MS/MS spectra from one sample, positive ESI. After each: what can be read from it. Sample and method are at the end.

Spectrum(id=1, pepmass=325.0915, charge="1+", peak_list=[(325.095, 25, "C15H17O8+ precursor"), (307.152, 12), (306.139, 5), (289.181, 2), (251.126, 3), (220.135, 2), (199.061, 4, "C9H11O5+ loss of C6H6O3"), (182.081, 31), (182.055, 3), (181.050, 100, "C9H9O4+ loss of C6H8O4"), (171.066, 4), (168.113, 3), (164.071, 48), (163.076, 2), (155.070, 6, "C8H11O3+ loss of C7H6O5"), (153.092, 2), (151.076, 3), (140.047, 7), (137.060, 6, "C8H9O2+ loss of C7H8O6"), (136.076, 6), (127.040, 4, "C6H7O3+ loss of C9H10O5"), (126.092, 9), (125.060, 2), (123.081, 2), (109.065, 3), (109.029, 20, "C6H5O2+"), (99.044, 9, "C5H7O2+"), (97.029, 4, "C5H5O2+"), (95.049, 5, "C6H7O+"), (93.070, 2), (87.044, 2), (85.029, 5, "C4H5O2+"), (83.086, 4), (81.034, 43, "C5H5O+"), (70.066, 2), (69.034, 8, "C4H5O+")])
Interpretation: Ion formula C15H17O8+; adduct and structure open. RT = 171 s.
Candidates for C15H20O10 [M+H-2H2O]+, with the chance of each: COc1cc(C(=O)OCC2OC(O)C(O)C(O)C2O)cc(OC)c1O (28%); other (72%)

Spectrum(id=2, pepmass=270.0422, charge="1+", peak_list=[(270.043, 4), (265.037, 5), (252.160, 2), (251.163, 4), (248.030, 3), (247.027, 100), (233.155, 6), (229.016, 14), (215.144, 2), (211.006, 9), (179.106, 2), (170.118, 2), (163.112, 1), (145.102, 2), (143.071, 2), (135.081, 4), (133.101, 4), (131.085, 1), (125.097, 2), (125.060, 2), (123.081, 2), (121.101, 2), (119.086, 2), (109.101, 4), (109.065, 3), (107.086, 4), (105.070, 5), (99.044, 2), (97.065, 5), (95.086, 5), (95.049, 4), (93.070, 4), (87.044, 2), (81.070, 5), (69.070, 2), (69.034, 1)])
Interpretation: No confident match or formula. RT = 164 s

Spectrum(id=3, pepmass=548.3644, charge="1+", peak_list=[(548.358, 2), (503.308, 5, "C22H47O12+ loss of C2H7N"), (447.349, 2), (402.161, 6), (401.160, 7), (348.839, 1), (283.175, 2), (206.046, 2), (190.038, 1), (181.050, 7, "C9H9O4+"), (177.113, 16, "C8H17O4+"), (175.097, 1), (167.071, 1), (151.039, 1), (141.094, 1), (134.089, 1), (133.086, 67, "C6H13O3+"), (131.071, 2), (107.071, 1), (90.064, 1), (89.060, 100, "C4H9O2+"), (87.044, 9, "C4H7O2+"), (74.930, 1), (73.065, 1), (70.066, 1)])
Interpretation: Likely formula C24H50O12 ([M+NH4]+, ion C24H54NO12+). Likely class: Organooxygen compounds. RT = 171 s.
Candidates for C24H50O12 [M+NH4]+, with the chance of each: CCOCCOCCOCCOCCOCCOCCOCCOCCOCCOCCOCCO (in silico) (13%); other (87%)

Spectrum(id=4, pepmass=520.3329, charge="1+", peak_list=[(459.282, 6), (447.345, 1), (431.949, 1), (385.250, 1), (337.248, 1), (181.050, 2), (177.112, 15, "C8H17O4+ (piece *CCOCCOCCOCCO)"), (175.097, 2, "C8H15O4+"), (156.128, 1), (137.060, 1), (133.086, 63, "C6H13O3+ (piece *CCOCCOCCO)"), (131.070, 2, "C6H11O3+"), (107.071, 2), (90.064, 1), (89.060, 100, "C4H9O2+ (piece *CCOCCO)"), (87.044, 9, "C4H7O2+"), (84.081, 1), (70.066, 1)])
Interpretation: Neutral formula C22H46O12 ([M+NH4]+); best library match undecaethylene glycol, SMILES OCCOCCOCCOCCOCCOCCOCCOCCOCCOCCOCCO. Class: Organooxygen compounds. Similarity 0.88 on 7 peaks. RT = 164 s

Spectrum(id=5, pepmass=155.0704, charge="1+", peak_list=[(155.071, 10, "C8H11O3+ precursor"), (141.050, 1), (140.047, 36, "C7H8O3+•"), (131.974, 6), (125.023, 3), (124.048, 3), (123.044, 67, "C7H7O2+ loss of CH4O"), (113.964, 11), (111.044, 1), (109.101, 1), (109.065, 1), (105.045, 4), (99.044, 2), (97.065, 2), (96.053, 3), (95.086, 1), (95.049, 100, "C6H7O+ loss of C2H4O2"), (90.948, 3), (77.039, 1), (72.937, 7), (71.049, 1), (67.055, 5, "C5H7+ loss of C3H4O3"), (65.039, 2), (56.965, 1), (55.018, 1), (53.039, 1)])
Interpretation: Likely formula C8H10O3 ([M+H]+, ion C8H11O3+). RT = 160 s.
Candidates for C8H10O3 [M+H]+, with the chance of each: Syringol, COc1cccc(OC)c1O (18%); 2,5-Dimethoxyphenol, COc1ccc(OC)c(O)c1 (4%); other (78%)

Spectrum(id=6, pepmass=541.1896, charge="1+", peak_list=[(541.190, 100, "C23H34NaO13+ precursor"), (523.178, 1), (482.171, 1), (481.170, 7, "C21H30NaO11+ loss of C2H4O2"), (480.194, 1), (479.190, 11, "C22H32NaO10+ loss of CH2O3"), (439.158, 2, "C19H28NaO10+ loss of C4H6O3"), (397.147, 7, "C17H26NaO9+ loss of C6H8O4"), (329.085, 15, "C12H18NaO9+"), (311.074, 1, "C12H16NaO8+"), (274.115, 1), (273.112, 4, "C16H17O4+"), (269.063, 2, "C10H14NaO7+"), (268.081, 1), (267.084, 3, "C11H16NaO6+"), (241.087, 1), (235.094, 7, "C11H16NaO4+"), (234.087, 25, "C11H15NaO4+•"), (227.054, 2, "C8H12NaO6+"), (219.064, 3, "C10H12NaO4+"), (189.053, 1, "C9H10NaO3+"), (185.042, 7, "C6H10NaO5+"), (169.047, 3, "C6H10NaO4+"), (167.032, 1), (149.060, 1, "C9H9O2+"), (141.052, 1), (124.039, 2), (106.029, 1)])
Interpretation: Likely formula C23H34O13 ([M+Na]+, ion C23H34NaO13+). Likely class: Saccharolipids. RT = 158 s.
Candidates for C23H34O13 [M+Na]+, with the chance of each: COc1cc(CCCO)cc(OC)c1OC1OC(COC(=O)CC(C)(O)CC(=O)O)C(O)C(O)C1O (in silico) (21%); other (79%)

Spectrum(id=7, pepmass=535.1425, charge="1+", peak_list=[(535.140, 12, "C23H28NaO13+ precursor"), (447.350, 5), (374.322, 2), (323.943, 1), (218.089, 3), (217.086, 6, "C13H13O3+"), (207.124, 2), (205.047, 14, "C9H10NaO4+"), (192.039, 11, "C8H9NaO4+•"), (191.092, 2), (181.050, 2), (177.113, 12, "C8H17O4+"), (175.097, 3), (168.091, 1), (168.074, 5), (167.070, 13, "C9H11O3+"), (147.100, 1), (147.065, 10, "C6H11O4+"), (144.062, 1), (134.090, 2), (133.086, 50, "C6H13O3+"), (131.071, 9, "C6H11O3+"), (121.086, 3), (107.070, 1), (104.042, 6), (103.075, 2), (103.039, 100, "C4H7O3+"), (90.063, 3), (89.060, 88, "C4H9O2+"), (88.047, 2), (87.044, 31, "C4H7O2+"), (85.029, 2), (73.065, 3), (73.029, 2), (70.066, 2), (59.050, 2)])
Interpretation: Likely formula C23H28O13 ([M+Na]+, ion C23H28NaO13+). Likely class: Tannins. RT = 172 s.
Candidates for C23H28O13 [M+Na]+, with the chance of each: COc1cc(OC2OC(COC(=O)c3cc(OC)c(O)c(OC)c3)C(O)C(O)C2O)cc(OC)c1O (in silico) (15%); COc1cc(C(=O)OCC2OC(Oc3c(OC)cc(O)cc3OC)C(O)C(O)C2O)cc(OC)c1O (3%); COc1cc(C(=O)OCC2OC(Oc3cc(O)c(OC)c(OC)c3)C(O)C(O)C2O)cc(OC)c1O (3%); other (79%)

Spectrum(id=8, pepmass=231.1229, charge="1+", peak_list=[(231.122, 31, "C11H19O5+ precursor"), (213.044, 9), (195.033, 1), (185.173, 7), (184.170, 35), (176.100, 2), (175.097, 59, "C8H15O4+ loss of C3H4O"), (173.096, 1), (171.117, 3), (166.159, 3), (157.086, 22, "C8H13O3+ loss of C3H6O2"), (151.070, 2), (143.085, 1), (139.076, 8, "C8H11O2+ loss of C3H8O3"), (129.091, 10, "C7H13O2+ loss of C4H6O3"), (121.065, 4), (116.071, 1), (112.084, 1), (111.081, 49, "C7H11O+ loss of C4H8O4"), (97.065, 2), (95.086, 5, "C7H11+ loss of C4H8O5"), (93.070, 5, "C7H9+ loss of C4H10O5"), (87.081, 2), (84.089, 2), (83.086, 100, "C6H11+ loss of C5H8O5"), (79.054, 3), (72.081, 3), (69.070, 14, "C5H9+ loss of C6H10O5"), (67.055, 2), (61.029, 1), (57.034, 13, "C3H5O+ loss of C8H14O4"), (56.965, 1), (55.055, 19, "C4H7+ loss of C7H12O5"), (55.018, 2)])
Interpretation: Ion formula C11H19O5+; adduct and structure open. RT = 161 s.
Candidates for C11H18O5 [M+H]+, with the chance of each: 8-(oxiran-2-ylmethoxy)-8-oxooctanoic acid, O=C(O)CCCCCCC(=O)OCC1CO1 (22%); other (78%)

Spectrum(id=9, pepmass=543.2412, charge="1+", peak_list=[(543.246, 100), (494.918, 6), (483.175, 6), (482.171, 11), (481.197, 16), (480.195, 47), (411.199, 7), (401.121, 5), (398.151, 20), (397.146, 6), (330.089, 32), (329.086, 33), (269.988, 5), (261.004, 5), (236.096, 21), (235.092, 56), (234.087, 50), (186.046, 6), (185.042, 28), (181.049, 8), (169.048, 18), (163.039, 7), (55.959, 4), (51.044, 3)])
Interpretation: No annotation. RT = 157 s

Spectrum(id=10, pepmass=579.2076, charge="1+", peak_list=[(579.208, 13, "C28H35O13+ precursor"), (418.157, 1), (417.155, 8, "C22H25O8+ loss of C6H10O5"), (388.148, 1), (387.144, 13, "C21H23O7+ loss of C7H12O6"), (382.124, 1), (235.097, 6, "C13H15O4+"), (233.081, 10, "C13H13O4+"), (220.071, 2), (219.063, 3), (205.086, 4, "C12H13O3+"), (182.053, 1), (181.050, 22, "C9H9O4+"), (174.063, 1), (173.060, 24, "C11H9O2+"), (168.074, 4), (167.071, 100, "C9H11O3+"), (145.065, 4, "C10H9O+"), (117.070, 1), (85.029, 1)])
Interpretation: Ion formula C28H35O13+; adduct and structure open. RT = 166 s.
Candidates for C28H36O14 [M+H-H2O]+, with the chance of each: COc1cc(C2OCC3(OC4OC(CO)C(O)C(O)C4O)C(c4cc(OC)c(O)c(OC)c4)OCC23)cc(OC)c1O (15%); other (85%)

Spectrum(id=11, pepmass=191.1431, charge="1+", peak_list=[(191.143, 80, "C13H19O+ precursor"), (173.133, 52, "C13H17+ loss of H2O"), (173.097, 7), (163.149, 6, "C12H19+ loss of CO"), (163.112, 7, "C11H15O+ loss of C2H4"), (163.076, 6), (158.109, 8), (150.992, 10), (149.133, 21, "C11H17+ loss of C2H2O"), (149.096, 24, "C10H13O+ loss of C3H6"), (147.117, 12, "C11H15+ loss of C2H4O"), (145.101, 29, "C11H13+ loss of C2H6O"), (135.081, 48, "C9H11O+ loss of C4H8"), (134.105, 5), (133.101, 100, "C10H13+ loss of C3H6O"), (131.086, 45, "C10H11+ loss of C3H8O"), (131.049, 7), (123.081, 5, "C8H11O+ loss of C5H8"), (121.101, 21, "C9H13+ loss of C4H6O"), (121.065, 11, "C8H9O+ loss of C5H10"), (119.086, 19, "C9H11+ loss of C4H8O"), (117.070, 7, "C9H9+ loss of C4H10O"), (109.101, 7, "C8H13+ loss of C5H6O"), (109.065, 10, "C7H9O+ loss of C6H10"), (107.086, 31, "C8H11+ loss of C5H8O"), (105.070, 27, "C8H9+ loss of C5H10O"), (103.054, 5, "C8H7+ loss of C5H12O"), (97.065, 6, "C6H9O+ loss of C7H10"), (95.086, 9, "C7H11+ loss of C6H8O"), (95.049, 6, "C6H7O+ loss of C7H12"), (93.070, 14, "C7H9+ loss of C6H10O"), (91.054, 8, "C7H7+ loss of C6H12O"), (81.070, 8, "C6H9+ loss of C7H10O"), (79.054, 5, "C6H7+ loss of C7H12O"), (69.070, 8, "C5H9+ loss of C8H10O"), (56.965, 5)])
Interpretation: Ion formula C13H19O+; adduct and structure open. RT = 162 s

Spectrum(id=12, pepmass=199.0602, charge="1+", peak_list=[(199.061, 2, "C9H11O5+ precursor"), (181.050, 6, "C9H9O4+ loss of H2O"), (167.035, 2, "C8H7O4+ loss of CH4O"), (155.071, 18, "C8H11O3+ loss of CO2"), (141.050, 3), (140.047, 100, "C7H8O3+•"), (139.039, 2, "C7H7O3+ loss of C2H4O2"), (125.023, 2, "C6H5O3+ loss of C3H6O2"), (123.044, 15, "C7H7O2+ loss of C2H4O3"), (95.049, 23, "C6H7O+ loss of C3H4O4"), (74.097, 1), (67.055, 1, "C5H7+ loss of C4H4O5")])
Interpretation: [M+H]+, C9H10O5, COc1cc(C(=O)O)cc(OC)c1O, Syringic acid [level 2] Regioisomers cannot be ruled out by MS2. (Benzene and substituted derivatives). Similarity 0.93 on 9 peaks. RT = 168 s

Spectrum(id=13, pepmass=417.1548, charge="1+", peak_list=[(417.155, 18, "C22H25O8+ precursor"), (387.144, 9, "C21H23O7+ loss of CH2O"), (235.097, 5, "C13H15O4+ loss of C9H10O4"), (233.081, 8, "C13H13O4+ loss of C9H12O4"), (217.086, 1), (205.087, 5, "C12H13O3+"), (181.050, 21, "C9H9O4+"), (173.060, 22, "C11H9O2+"), (168.074, 4), (167.071, 100, "C9H11O3+"), (145.065, 5, "C10H9O+"), (133.086, 3), (123.044, 1), (117.070, 2), (89.060, 6, "C4H9O2+"), (86.097, 1), (73.029, 5, "C3H5O2+")])
Interpretation: Ion formula C22H25O8+; adduct and structure open. Likely class: Furanoid lignans. RT = 168 s

Spectrum(id=14, pepmass=167.1068, charge="1+", peak_list=[(167.107, 75, "C10H15O2+ precursor"), (152.047, 6), (150.101, 5), (149.096, 84, "C10H13O+ loss of H2O"), (149.061, 5), (139.112, 10, "C9H15O+ loss of CO"), (131.086, 16, "C10H11+ loss of 2 H2O"), (127.076, 5, "C7H11O2+ loss of C3H4"), (125.096, 11, "C8H13O+ loss of C2H2O"), (125.060, 10, "C7H9O2+ loss of C3H6"), (124.052, 5), (123.117, 4, "C9H15+ loss of CO2"), (123.081, 10, "C8H11O+ loss of C2H4O"), (123.044, 10, "C7H7O2+ loss of C3H8"), (122.105, 4), (121.101, 70, "C9H13+ loss of CH2O2"), (121.065, 7, "C8H9O+ loss of C2H6O"), (109.065, 49, "C7H9O+ loss of C3H6O"), (109.053, 7), (108.089, 4), (107.086, 100, "C8H11+ loss of C2H4O2"), (107.049, 17, "C7H7O+ loss of C3H8O"), (105.070, 12, "C8H9+ loss of C2H6O2"), (97.065, 12, "C6H9O+ loss of C4H6O"), (95.086, 9, "C7H11+ loss of C3H4O2"), (95.049, 8, "C6H7O+ loss of C4H8O"), (93.070, 36, "C7H9+ loss of C3H6O2"), (91.054, 6, "C7H7+ loss of C3H8O2"), (83.049, 13, "C5H7O+ loss of C5H8O"), (81.070, 29, "C6H9+ loss of C4H6O2"), (81.034, 5, "C5H5O+ loss of C5H10O"), (79.055, 27, "C6H7+ loss of C4H8O2"), (71.050, 11, "C4H7O+ loss of C6H8O"), (71.013, 4, "C3H3O2+ loss of C7H12"), (67.055, 9, "C5H7+ loss of C5H8O2"), (56.965, 5)])
Interpretation: Ion formula C10H15O2+; adduct and structure open. RT = 161 s

Spectrum(id=15, pepmass=290.1384, charge="1+", peak_list=[(290.139, 63, "C16H20NO4+ precursor"), (272.128, 3, "C16H18NO3+ loss of H2O"), (169.105, 4), (168.102, 100, "C9H14NO2+ (piece *C1CC2CCC(C1C(=O)O)N2C)"), (165.055, 1), (150.092, 6, "C9H12NO+ loss of C7H8O3"), (147.044, 1), (139.039, 5), (137.060, 1), (124.112, 3, "C8H14N+ loss of C8H6O4"), (123.044, 2), (122.097, 2, "C8H12N+ loss of C8H8O4"), (119.049, 3, "C8H7O+ loss of C8H13NO3"), (105.034, 16, "C7H5O+ benzoyl"), (100.076, 1, "C5H10NO+ loss of C11H10O3"), (95.049, 1), (93.070, 2, "C7H9+ loss of C9H11NO4"), (91.054, 2, "C7H7+ loss of C9H13NO4"), (82.065, 7, "C5H8N+")])
Interpretation: [M+H]+ of Benzoylecgonine (C16H19NO4); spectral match. CN1C2CCC1C(C(=O)O)C(OC(=O)c1ccccc1)C2 A positional isomer or stereoisomer could give the same spectrum. (Benzenoids / Benzene and substituted derivatives). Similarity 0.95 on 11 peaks. RT = 152 s

Spectrum(id=16, pepmass=209.1538, charge="1+", peak_list=[(209.154, 59, "C13H21O2+ precursor"), (191.143, 21, "C13H19O+ loss of H2O"), (177.055, 15), (173.133, 18, "C13H17+ loss of 2 H2O"), (167.143, 18, "C11H19O+ loss of C2H2O"), (163.112, 12, "C11H15O+ loss of C2H6O"), (153.091, 10, "C9H13O2+ loss of C4H8"), (151.112, 100, "C10H15O+ loss of C3H6O"), (149.133, 24, "C11H17+ loss of C2H4O2"), (149.097, 19, "C10H13O+ loss of C3H8O"), (149.060, 29), (135.080, 15, "C9H11O+ loss of C4H10O"), (133.101, 40, "C10H13+ loss of C3H8O2"), (131.086, 15, "C10H11+ loss of C3H10O2"), (125.096, 9, "C8H13O+ loss of C5H8O"), (125.060, 15, "C7H9O2+ loss of C6H12"), (123.117, 10, "C9H15+ loss of C4H6O2"), (123.081, 88, "C8H11O+ loss of C5H10O"), (121.101, 22, "C9H13+ loss of C4H8O2"), (121.065, 26, "C8H9O+ loss of C5H12O"), (119.086, 13, "C9H11+ loss of C4H10O2"), (111.081, 10, "C7H11O+ loss of C6H10O"), (109.101, 14, "C8H13+ loss of C5H8O2"), (109.065, 22, "C7H9O+ loss of C6H12O"), (107.086, 23, "C8H11+ loss of C5H10O2"), (106.041, 10), (105.070, 14, "C8H9+ loss of C5H12O2"), (99.044, 31, "C5H7O2+ loss of C8H14"), (97.065, 10, "C6H9O+ loss of C7H12O"), (95.086, 14, "C7H11+ loss of C6H10O2"), (95.049, 10, "C6H7O+ loss of C7H14O"), (93.070, 24, "C7H9+ loss of C6H12O2"), (85.065, 16, "C5H9O+ loss of C8H12O"), (81.070, 12, "C6H9+ loss of C7H12O2"), (71.050, 41, "C4H7O+ loss of C9H14O"), (69.034, 11, "C4H5O+ loss of C9H16O")])
Interpretation: Ion formula C13H21O2+; adduct and structure open. RT = 168 s

Spectrum(id=17, pepmass=415.2542, charge="1+", peak_list=[(216.124, 13), (177.112, 9, "C8H17O4+"), (159.065, 4), (134.089, 2), (133.086, 49, "C6H13O3+"), (131.071, 2, "C6H11O3+"), (123.117, 4), (107.070, 2, "C4H11O3+"), (102.091, 1), (90.063, 2), (89.060, 100, "C4H9O2+"), (87.044, 6, "C4H7O2+"), (81.070, 1), (73.065, 1)])
Interpretation: Level 3: C18H38O10 | [M+H]+ | Nonaethylene glycol or isomer | OCCOCCOCCOCCOCCOCCOCCOCCOCCO. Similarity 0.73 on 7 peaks. RT = 157 s

Spectrum(id=18, pepmass=416.2283, charge="1+", peak_list=[(416.229, 38, "C20H34NO8+ precursor"), (242.139, 2), (228.124, 5, "C11H18NO4+ loss of C9H16O4"), (217.127, 3), (216.124, 48, "C10H18NO4+"), (203.111, 5), (202.108, 100, "C9H16NO4+"), (177.113, 1), (176.092, 2), (167.071, 2), (162.077, 5, "C6H12NO4+"), (159.066, 14, "C7H11O4+"), (145.050, 25, "C6H9O4+"), (133.086, 9, "C6H13O3+"), (133.050, 1), (124.120, 2), (123.117, 44, "C9H15+"), (117.055, 1), (115.039, 8, "C5H7O3+"), (102.092, 9, "C5H12NO+"), (101.023, 2), (99.044, 15, "C5H7O2+"), (95.085, 3), (89.060, 19, "C4H9O2+"), (87.044, 2), (84.081, 9, "C5H10N+"), (81.070, 12, "C6H9+"), (67.055, 2), (58.066, 4)])
Interpretation: Likely formula C20H33NO8 ([M+H]+, ion C20H34NO8+). RT = 159 s

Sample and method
Organism or sample type: Homo sapiens
Mass spectrometer: Q Exactive
Preparation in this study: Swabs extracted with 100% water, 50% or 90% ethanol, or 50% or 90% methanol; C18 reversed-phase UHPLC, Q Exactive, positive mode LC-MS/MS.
Material: feces
Method: C18 RP-UHPLC Q Exactive positive
Swab type: S2
Extract: 90% methanol
Title: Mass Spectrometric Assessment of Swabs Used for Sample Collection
